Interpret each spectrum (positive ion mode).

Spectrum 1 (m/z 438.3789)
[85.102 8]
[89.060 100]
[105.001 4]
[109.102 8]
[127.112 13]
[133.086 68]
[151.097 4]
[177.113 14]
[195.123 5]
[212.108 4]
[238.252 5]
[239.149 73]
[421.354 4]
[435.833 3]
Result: Likely formula C23H48O6 ([M+NH4]+, ion C23H52NO6+). Likely class: Organooxygen compounds. Estimated probability 0.96. Retention time: 664 s.
Annotated peaks: 85.102: C6H13+; 109.102: C8H13+; 127.112: C8H15O+; 195.123: C8H19O5+; 239.149: C10H23O6+; 421.354: C23H49O6+
Candidates for C23H48O6 [M+NH4]+, with the chance of each: 2-[2-[2-[2-(2-tridecoxyethoxy)ethoxy]ethoxy]ethoxy]ethanol, CCCCCCCCCCCCCOCCOCCOCCOCCOCCO, p=0.30; none of these, p=0.70

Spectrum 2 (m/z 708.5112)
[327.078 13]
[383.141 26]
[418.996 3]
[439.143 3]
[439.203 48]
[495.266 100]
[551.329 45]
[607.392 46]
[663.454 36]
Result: No annotation. Retention time: 669 s.

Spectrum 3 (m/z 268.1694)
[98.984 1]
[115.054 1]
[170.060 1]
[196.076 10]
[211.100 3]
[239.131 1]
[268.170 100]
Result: The ion is C18H22NO+. Estimated probability 0.99. Retention time: 670 s.
Annotated peaks: 115.054: C9H7+; 170.060: C11H8NO+; 196.076: C13H10NO+; 211.100: C14H13NO+•; 239.131: C16H17NO+•; 268.170: C18H22NO+ precursor

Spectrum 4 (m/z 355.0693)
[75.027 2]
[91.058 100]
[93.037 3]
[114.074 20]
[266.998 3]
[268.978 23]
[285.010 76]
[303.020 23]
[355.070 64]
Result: No confident match or formula. Retention time: 671 s.

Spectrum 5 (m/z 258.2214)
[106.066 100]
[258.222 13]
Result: The ion is C18H28N+. Estimated probability 0.96. Retention time: 671 s.
Annotated peaks: 106.066: C7H8N+; 258.222: C18H28N+ precursor

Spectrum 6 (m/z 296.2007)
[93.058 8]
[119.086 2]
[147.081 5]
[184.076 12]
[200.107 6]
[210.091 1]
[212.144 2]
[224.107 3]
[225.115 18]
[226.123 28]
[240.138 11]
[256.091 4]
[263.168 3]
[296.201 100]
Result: The ion is best explained as C20H26NO+. Retention time: 673 s.
Annotated peaks: 93.058: C6H7N+•; 119.086: C9H11+; 147.081: C10H11O+; 184.076: C12H10NO+; 200.107: C13H14NO+; 212.144: C15H18N+; 224.107: C15H14NO+; 225.115: C15H15NO+•; 226.123: C15H16NO+; 240.138: C16H18NO+; 296.201: C20H26NO+ precursor

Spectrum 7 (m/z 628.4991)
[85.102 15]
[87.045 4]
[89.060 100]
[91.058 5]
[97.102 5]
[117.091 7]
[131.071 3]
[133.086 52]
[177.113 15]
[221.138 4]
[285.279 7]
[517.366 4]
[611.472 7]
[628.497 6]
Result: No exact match. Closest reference: Polidocanol, CCCCCCCCCCCCOCCOCCOCCOCCOCCOCCOCCOCCOCCO ([M+NH4]+ 600.4681), shifted by +28.0313 (+C2H4). Likely C32H66O10, observed as [M+NH4]+. Reads as C2H4 more (chain two carbons longer, or two methyls). Treat the relationship as a lead only. Retention time: 678 s.
Annotated peaks: 85.102: C6H13+; 87.045: C4H7O2+; 89.060: C4H9O2+; 97.102: C7H13+; 117.091: C6H13O2+; 131.071: C6H11O3+; 133.086: C6H13O3+; 177.113: C8H17O4+; 221.138: C10H21O5+; 285.279: C18H37O2+; 611.472: C32H67O10+; 628.497: C32H70NO10+ precursor

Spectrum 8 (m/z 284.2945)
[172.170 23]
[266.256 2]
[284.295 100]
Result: The ion is C18H38NO+. May be an in-source fragment. Estimated probability 0.94. Retention time: 678 s.
Annotated peaks: 172.170: C10H22NO+; 284.295: C18H38NO+ precursor

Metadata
Source given for the study: environmental samples
Instrument: Q Exactive
Material: seawater dissolved organic matter
Method: acidic mobile phase
Setting: surface seawater, pier
Data set: 2D-DOM I
